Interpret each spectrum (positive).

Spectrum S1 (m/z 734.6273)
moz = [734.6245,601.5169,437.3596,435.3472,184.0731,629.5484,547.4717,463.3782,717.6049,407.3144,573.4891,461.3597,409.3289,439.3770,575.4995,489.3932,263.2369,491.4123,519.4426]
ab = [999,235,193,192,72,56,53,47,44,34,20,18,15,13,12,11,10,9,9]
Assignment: Level 3: TG 42:3 | C45H80O6 | [M+NH4]+. tR 542 s.
Annotated peaks: 263.2369 = C18H31O+; 407.3144 = C25H43O4+; 409.3289 = C25H45O4+; 435.3472 = C27H47O4+; 437.3596 = C27H49O4+; 439.3770 = C27H51O4+; 461.3597 = C29H49O4+; 463.3782 = C29H51O4+; 489.3932 = C31H53O4+; 547.4717 = C35H63O4+ loss of C10H21NO2; 573.4891 = C37H65O4+ loss of C8H19NO2; 575.4995 = C37H67O4+ loss of C8H17NO2; 601.5169 = C39H69O4+ loss of C6H15NO2; 629.5484 = C41H73O4+ loss of C4H11NO2; 717.6049 = C45H81O6+ loss of NH3; 734.6245 = C45H84NO6+ precursor

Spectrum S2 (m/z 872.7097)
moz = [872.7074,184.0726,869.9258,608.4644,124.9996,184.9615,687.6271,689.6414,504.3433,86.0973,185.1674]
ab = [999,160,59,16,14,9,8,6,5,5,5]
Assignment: Lipid: PC 42:1 (C50H98NO8P, [M+H]+). tR 544 s.
Annotated peaks: 124.9996 = C2H6O4P+; 184.0726 = C5H15NO4P+; 608.4644 = C32H67NO7P+; 687.6271 = C45H83O4+ loss of C5H16NO4P; 872.7074 = C50H99NO8P+ precursor

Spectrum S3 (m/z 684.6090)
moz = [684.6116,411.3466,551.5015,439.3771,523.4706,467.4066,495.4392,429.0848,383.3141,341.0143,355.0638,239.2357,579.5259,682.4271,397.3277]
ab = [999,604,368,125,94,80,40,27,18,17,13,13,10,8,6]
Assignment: Lipid: TG 38:0 (C41H78O6, [M+NH4]+). tR 549 s.
Annotated peaks: 411.3466 = C25H47O4+; 439.3771 = C27H51O4+; 467.4066 = C29H55O4+; 495.4392 = C31H59O4+ loss of C10H23NO2; 523.4706 = C33H63O4+ loss of C8H19NO2; 551.5015 = C35H67O4+ loss of C6H15NO2; 684.6116 = C41H82NO6+ precursor

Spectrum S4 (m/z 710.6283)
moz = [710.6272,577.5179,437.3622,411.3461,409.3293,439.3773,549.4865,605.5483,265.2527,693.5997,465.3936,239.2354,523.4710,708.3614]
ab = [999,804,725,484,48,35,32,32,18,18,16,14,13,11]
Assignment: Level 3: TG 40:1 | C43H80O6 | [M+NH4]+. Sum composition; the individual chains are not resolved. tR 555 s.
Annotated peaks: 409.3293 = C25H45O4+; 411.3461 = C25H47O4+; 437.3622 = C27H49O4+; 439.3773 = C27H51O4+; 577.5179 = C37H69O4+ loss of C6H15NO2; 710.6272 = C43H84NO6+ precursor

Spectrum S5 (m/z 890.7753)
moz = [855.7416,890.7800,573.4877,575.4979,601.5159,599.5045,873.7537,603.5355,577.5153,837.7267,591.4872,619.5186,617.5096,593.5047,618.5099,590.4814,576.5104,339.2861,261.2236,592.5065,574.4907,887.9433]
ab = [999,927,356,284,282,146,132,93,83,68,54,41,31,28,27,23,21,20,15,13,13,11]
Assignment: Ion C55H104NO7+, likely [M+NH4]+ of C55H100O7; structure open. tR 555 s.
Annotated peaks: 573.4877 = C37H65O4+; 577.5153 = C37H69O4+; 601.5159 = C39H69O4+; 603.5355 = C39H71O4+; 837.7267 = C55H97O5+ loss of 2 H2O + NH3; 855.7416 = C55H99O6+ loss of H2O + NH3; 873.7537 = C55H101O7+ loss of NH3; 890.7800 = C55H104NO7+ precursor

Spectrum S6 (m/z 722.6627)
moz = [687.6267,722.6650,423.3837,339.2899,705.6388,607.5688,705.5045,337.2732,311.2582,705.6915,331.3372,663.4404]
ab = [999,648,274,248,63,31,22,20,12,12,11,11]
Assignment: DG 18:1_24:1, C45H84O5, [M+NH4]+; diacylglycerol by its class-specific fragments. Double-bond positions are not determined. tR 562 s.
Annotated peaks: 339.2899 = C21H39O3+; 423.3837 = C27H51O3+; 687.6267 = C45H83O4+ loss of H2O + NH3; 705.6388 = C45H85O5+ loss of NH3; 722.6650 = C45H88NO5+ precursor

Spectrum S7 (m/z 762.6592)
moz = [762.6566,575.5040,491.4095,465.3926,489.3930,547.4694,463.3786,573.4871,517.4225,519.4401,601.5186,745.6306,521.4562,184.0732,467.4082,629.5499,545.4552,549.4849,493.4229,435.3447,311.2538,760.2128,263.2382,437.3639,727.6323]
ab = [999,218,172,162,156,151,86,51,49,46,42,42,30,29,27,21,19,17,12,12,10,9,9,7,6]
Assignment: Lipid: TG 44:3 (C47H84O6, [M+NH4]+). tR 562 s.
Annotated peaks: 263.2382 = C18H31O+; 435.3447 = C27H47O4+; 463.3786 = C29H51O4+; 465.3926 = C29H53O4+; 467.4082 = C29H55O4+; 489.3930 = C31H53O4+; 491.4095 = C31H55O4+; 493.4229 = C31H57O4+; 517.4225 = C33H57O4+; 519.4401 = C33H59O4+; 521.4562 = C33H61O4+; 545.4552 = C35H61O4+; 547.4694 = C35H63O4+; 549.4849 = C35H65O4+; 573.4871 = C37H65O4+ loss of C10H23NO2; 575.5040 = C37H67O4+ loss of C10H21NO2; 601.5186 = C39H69O4+ loss of C8H19NO2; 629.5499 = C41H73O4+ loss of C6H15NO2; 745.6306 = C47H85O6+ loss of NH3; 762.6566 = C47H88NO6+ precursor

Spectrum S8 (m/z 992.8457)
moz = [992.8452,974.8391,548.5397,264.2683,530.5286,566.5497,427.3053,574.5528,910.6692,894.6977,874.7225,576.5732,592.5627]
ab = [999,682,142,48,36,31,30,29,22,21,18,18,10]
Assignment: Ion C60H114NO9+, likely [M+H]+ of C60H113NO9; structure open. tR 566 s.
Chance of each structure for C60H113NO9 [M+H]+: CCCCCCCCC=CCCCCCCCC(=O)OCC1OC(OCC(NC(=O)CCCCCCCCCCCCCCCCC)C(O)C=CCCCCCCCCCCCCC)C(O)C(O)C1O (in silico), p=0.09; CCCCCCC=CCCCCCCCCCC(=O)OC1C(OCC(NC(=O)CCCCCCCCCCCCCCCCC)C(O)C=CCCCCCCCCCCCCC)OC(CO)C(O)C1O (in silico), p=0.06; other, p=0.85
Annotated peaks: 264.2683 = C18H34N+; 427.3053 = C24H43O6+; 548.5397 = C36H70NO2+; 566.5497 = C36H72NO3+; 574.5528 = C38H72NO2+; 974.8391 = C60H112NO8+ loss of H2O; 992.8452 = C60H114NO9+ precursor

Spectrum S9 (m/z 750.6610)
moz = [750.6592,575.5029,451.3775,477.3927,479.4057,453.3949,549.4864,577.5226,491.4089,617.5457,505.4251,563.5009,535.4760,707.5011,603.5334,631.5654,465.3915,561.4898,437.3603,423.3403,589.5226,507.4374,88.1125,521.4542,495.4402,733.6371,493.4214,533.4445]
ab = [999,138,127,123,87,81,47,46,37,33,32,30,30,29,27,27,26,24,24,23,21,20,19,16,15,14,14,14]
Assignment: Ion formula C46H88NO6+; adduct and structure open. tR 567 s.
Annotated peaks: 437.3603 = C27H49O4+; 451.3775 = C28H51O4+; 453.3949 = C28H53O4+; 465.3915 = C29H53O4+; 477.3927 = C30H53O4+; 479.4057 = C30H55O4+; 491.4089 = C31H55O4+; 493.4214 = C31H57O4+; 495.4402 = C31H59O4+; 505.4251 = C32H57O4+; 507.4374 = C32H59O4+; 521.4542 = C33H61O4+; 549.4864 = C35H65O4+; 561.4898 = C36H65O4+ loss of C10H23NO2; 563.5009 = C36H67O4+ loss of C10H21NO2; 575.5029 = C37H67O4+ loss of C9H21NO2; 603.5334 = C39H71O4+ loss of C7H17NO2; 617.5457 = C40H73O4+ loss of C6H15NO2; 631.5654 = C41H75O4+ loss of C5H13NO2; 733.6371 = C46H85O6+ loss of NH3; 750.6592 = C46H88NO6+ precursor

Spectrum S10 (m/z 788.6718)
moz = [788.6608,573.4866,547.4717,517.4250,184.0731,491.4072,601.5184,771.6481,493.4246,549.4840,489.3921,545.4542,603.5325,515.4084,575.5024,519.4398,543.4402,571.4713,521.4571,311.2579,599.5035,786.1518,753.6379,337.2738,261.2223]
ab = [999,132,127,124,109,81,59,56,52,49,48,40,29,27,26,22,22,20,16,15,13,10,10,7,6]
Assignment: triacylglycerol; TG 46:4; C49H86O6; [M+NH4]+. Only the total of carbons and double bonds is known. tR 567 s.
Annotated peaks: 261.2223 = C18H29O+; 311.2579 = C19H35O3+; 337.2738 = C21H37O3+; 489.3921 = C31H53O4+; 491.4072 = C31H55O4+; 493.4246 = C31H57O4+; 515.4084 = C33H55O4+; 517.4250 = C33H57O4+; 519.4398 = C33H59O4+; 521.4571 = C33H61O4+; 543.4402 = C35H59O4+; 545.4542 = C35H61O4+; 547.4717 = C35H63O4+; 549.4840 = C35H65O4+; 571.4713 = C37H63O4+; 573.4866 = C37H65O4+; 575.5024 = C37H67O4+; 599.5035 = C39H67O4+ loss of C10H23NO2; 601.5184 = C39H69O4+ loss of C10H21NO2; 603.5325 = C39H71O4+ loss of C10H19NO2; 753.6379 = C49H85O5+ loss of H2O + NH3; 771.6481 = C49H87O6+ loss of NH3

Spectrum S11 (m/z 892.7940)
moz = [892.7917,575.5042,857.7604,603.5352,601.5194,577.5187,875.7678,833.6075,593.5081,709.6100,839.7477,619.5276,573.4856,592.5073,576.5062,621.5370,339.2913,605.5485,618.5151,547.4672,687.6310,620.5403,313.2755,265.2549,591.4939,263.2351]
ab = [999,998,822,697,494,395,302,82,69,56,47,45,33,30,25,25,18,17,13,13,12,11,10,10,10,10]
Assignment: Ion C55H106NO7+, likely [M+NH4]+ of C55H102O7; structure open. Class: Glycerolipids. tR 568 s.
Annotated peaks: 575.5042 = C37H67O4+; 577.5187 = C37H69O4+; 603.5352 = C39H71O4+; 619.5276 = C39H71O5+; 839.7477 = C55H99O5+ loss of 2 H2O + NH3; 857.7604 = C55H101O6+ loss of H2O + NH3; 875.7678 = C55H103O7+ loss of NH3; 892.7917 = C55H106NO7+ precursor

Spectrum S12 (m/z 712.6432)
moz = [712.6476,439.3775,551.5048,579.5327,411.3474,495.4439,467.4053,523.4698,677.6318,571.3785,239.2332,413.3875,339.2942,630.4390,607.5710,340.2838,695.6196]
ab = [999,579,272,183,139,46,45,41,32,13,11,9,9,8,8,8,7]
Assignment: triacylglycerol; TG 40:0; C43H82O6; [M+NH4]+. Sum composition; the individual chains are not resolved. tR 572 s.
Annotated peaks: 411.3474 = C25H47O4+; 439.3775 = C27H51O4+; 523.4698 = C33H63O4+ loss of C10H23NO2; 551.5048 = C35H67O4+ loss of C8H19NO2; 579.5327 = C37H71O4+ loss of C6H15NO2; 712.6476 = C43H86NO6+ precursor

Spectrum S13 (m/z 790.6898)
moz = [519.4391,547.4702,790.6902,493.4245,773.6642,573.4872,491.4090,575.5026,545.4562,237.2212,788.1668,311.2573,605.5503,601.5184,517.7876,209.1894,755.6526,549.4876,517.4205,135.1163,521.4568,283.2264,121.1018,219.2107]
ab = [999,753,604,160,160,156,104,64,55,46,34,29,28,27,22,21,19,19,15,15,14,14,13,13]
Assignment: triacylglycerol; TG 46:3; C49H88O6; [M+NH4]+. tR 575 s.
Annotated peaks: 237.2212 = C16H29O+; 491.4090 = C31H55O4+; 493.4245 = C31H57O4+; 519.4391 = C33H59O4+; 545.4562 = C35H61O4+; 547.4702 = C35H63O4+; 573.4872 = C37H65O4+; 575.5026 = C37H67O4+; 773.6642 = C49H89O6+ loss of NH3; 790.6902 = C49H92NO6+ precursor

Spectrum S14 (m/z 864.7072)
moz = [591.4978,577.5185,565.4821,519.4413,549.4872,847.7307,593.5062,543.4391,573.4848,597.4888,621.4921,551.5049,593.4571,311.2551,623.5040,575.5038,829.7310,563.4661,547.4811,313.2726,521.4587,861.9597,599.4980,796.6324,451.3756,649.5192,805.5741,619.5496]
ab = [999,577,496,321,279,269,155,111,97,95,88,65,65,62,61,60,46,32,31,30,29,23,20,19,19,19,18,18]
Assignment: Best ion formula, uncertain: C55H94NO6+. tR 575 s.
Annotated peaks: 519.4413 = C33H59O4+; 543.4391 = C35H59O4+; 549.4872 = C35H65O4+; 565.4821 = C35H65O5+; 573.4848 = C37H65O4+; 575.5038 = C37H67O4+; 577.5185 = C37H69O4+; 591.4978 = C37H67O5+; 593.4571 = C39H61O4+; 597.4888 = C39H65O4+; 623.5040 = C41H67O4+

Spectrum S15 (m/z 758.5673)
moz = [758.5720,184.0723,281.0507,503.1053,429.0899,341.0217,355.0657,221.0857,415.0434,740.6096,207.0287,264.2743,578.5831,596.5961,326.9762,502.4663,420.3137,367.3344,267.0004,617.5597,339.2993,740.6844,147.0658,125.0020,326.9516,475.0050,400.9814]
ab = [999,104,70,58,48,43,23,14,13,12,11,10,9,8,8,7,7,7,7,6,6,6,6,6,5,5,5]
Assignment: [M+H]+ of PC 34:2, C42H80NO8P (rule-based lipid annotation). tR 577 s.
Annotated peaks: 147.0658 = C6H11O4+; 184.0723 = C5H15NO4P+; 207.0287 = C10H7O5+; 367.3344 = C27H43+; 578.5831 = C38H76NO2+ loss of C4H5O6P; 596.5961 = C38H78NO3+ loss of C4H3O5P; 617.5597 = C37H78O4P+ loss of C5H3NO4; 758.5720 = C42H81NO8P+ precursor

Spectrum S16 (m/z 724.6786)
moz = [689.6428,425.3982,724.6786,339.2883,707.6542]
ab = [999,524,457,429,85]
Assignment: Ion C45H90NO5+, likely [M+NH4]+ of C45H86O5; structure open. Class: Glycerolipids. tR 580 s.
Annotated peaks: 339.2883 = C21H39O3+; 425.3982 = C27H53O3+; 689.6428 = C45H85O4+ loss of H2O + NH3; 707.6542 = C45H87O5+ loss of NH3; 724.6786 = C45H90NO5+ precursor

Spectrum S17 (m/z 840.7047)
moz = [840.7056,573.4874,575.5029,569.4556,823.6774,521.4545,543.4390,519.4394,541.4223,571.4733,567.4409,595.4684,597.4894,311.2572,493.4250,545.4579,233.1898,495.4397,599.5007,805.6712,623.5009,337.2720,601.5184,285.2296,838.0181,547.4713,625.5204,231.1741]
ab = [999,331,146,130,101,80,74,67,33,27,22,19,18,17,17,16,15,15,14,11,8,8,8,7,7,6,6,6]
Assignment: Level 3: TG 50:6 | C53H90O6 | [M+NH4]+. tR 581 s.
Annotated peaks: 233.1898 = C16H25O+; 311.2572 = C19H35O3+; 493.4250 = C31H57O4+; 495.4397 = C31H59O4+; 519.4394 = C33H59O4+; 521.4545 = C33H61O4+; 541.4223 = C35H57O4+; 543.4390 = C35H59O4+; 545.4579 = C35H61O4+; 567.4409 = C37H59O4+; 569.4556 = C37H61O4+; 571.4733 = C37H63O4+; 573.4874 = C37H65O4+; 575.5029 = C37H67O4+; 595.4684 = C39H63O4+; 597.4894 = C39H65O4+; 599.5007 = C39H67O4+; 823.6774 = C53H91O6+ loss of NH3; 840.7056 = C53H94NO6+ precursor

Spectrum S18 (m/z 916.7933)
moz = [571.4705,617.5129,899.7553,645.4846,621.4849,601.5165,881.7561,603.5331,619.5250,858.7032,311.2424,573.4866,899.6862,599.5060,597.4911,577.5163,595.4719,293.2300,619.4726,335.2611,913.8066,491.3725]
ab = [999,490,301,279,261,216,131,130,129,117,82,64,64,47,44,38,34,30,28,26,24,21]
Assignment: Ion C57H106NO7+, likely [M+NH4]+ of C57H102O7; structure open. tR 581 s.
Annotated peaks: 571.4705 = C37H63O4+; 573.4866 = C37H65O4+; 599.5060 = C39H67O4+; 601.5165 = C39H69O4+; 603.5331 = C39H71O4+; 617.5129 = C39H69O5+; 619.5250 = C39H71O5+; 881.7561 = C57H101O6+ loss of H2O + NH3

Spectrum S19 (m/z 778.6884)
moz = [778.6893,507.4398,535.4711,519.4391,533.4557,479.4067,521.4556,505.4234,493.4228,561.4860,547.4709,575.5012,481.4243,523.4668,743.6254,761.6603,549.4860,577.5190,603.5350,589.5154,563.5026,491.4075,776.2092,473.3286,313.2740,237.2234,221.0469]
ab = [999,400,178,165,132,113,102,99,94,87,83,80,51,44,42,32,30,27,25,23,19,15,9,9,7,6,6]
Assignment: Lipid: TG 45:2 (C48H88O6, [M+NH4]+). tR 582 s.
Annotated peaks: 479.4067 = C30H55O4+; 481.4243 = C30H57O4+; 493.4228 = C31H57O4+; 505.4234 = C32H57O4+; 507.4398 = C32H59O4+; 519.4391 = C33H59O4+; 521.4556 = C33H61O4+; 533.4557 = C34H61O4+; 535.4711 = C34H63O4+; 547.4709 = C35H63O4+; 549.4860 = C35H65O4+; 561.4860 = C36H65O4+; 563.5026 = C36H67O4+; 575.5012 = C37H67O4+; 577.5190 = C37H69O4+; 589.5154 = C38H69O4+ loss of C10H23NO2; 603.5350 = C39H71O4+ loss of C9H21NO2; 761.6603 = C48H89O6+ loss of NH3; 778.6893 = C48H92NO6+ precursor

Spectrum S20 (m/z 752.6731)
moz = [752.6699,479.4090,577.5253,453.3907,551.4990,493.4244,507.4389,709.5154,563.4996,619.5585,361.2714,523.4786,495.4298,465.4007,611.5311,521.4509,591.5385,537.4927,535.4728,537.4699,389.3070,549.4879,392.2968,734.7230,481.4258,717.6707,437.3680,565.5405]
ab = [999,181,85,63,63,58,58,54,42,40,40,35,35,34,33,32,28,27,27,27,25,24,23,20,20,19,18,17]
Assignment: triacylglycerol; TG 43:1; C46H86O6; [M+NH4]+. tR 584 s.
Annotated peaks: 361.2714 = C23H37O3+; 453.3907 = C28H53O4+; 479.4090 = C30H55O4+; 481.4258 = C30H57O4+; 493.4244 = C31H57O4+; 507.4389 = C32H59O4+; 535.4728 = C34H63O4+; 549.4879 = C35H65O4+; 551.4990 = C35H67O4+; 563.4996 = C36H67O4+ loss of C10H23NO2; 752.6699 = C46H90NO6+ precursor

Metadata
Sample origin: Mus musculus
Strain: C57BL/6
Treatment: control diet
Material: sciatic nerve
Time: 24 weeks of age
Dataset: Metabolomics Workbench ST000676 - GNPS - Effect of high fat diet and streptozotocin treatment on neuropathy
Tags: Metabolomics Workbench, ST000676, MS analysis
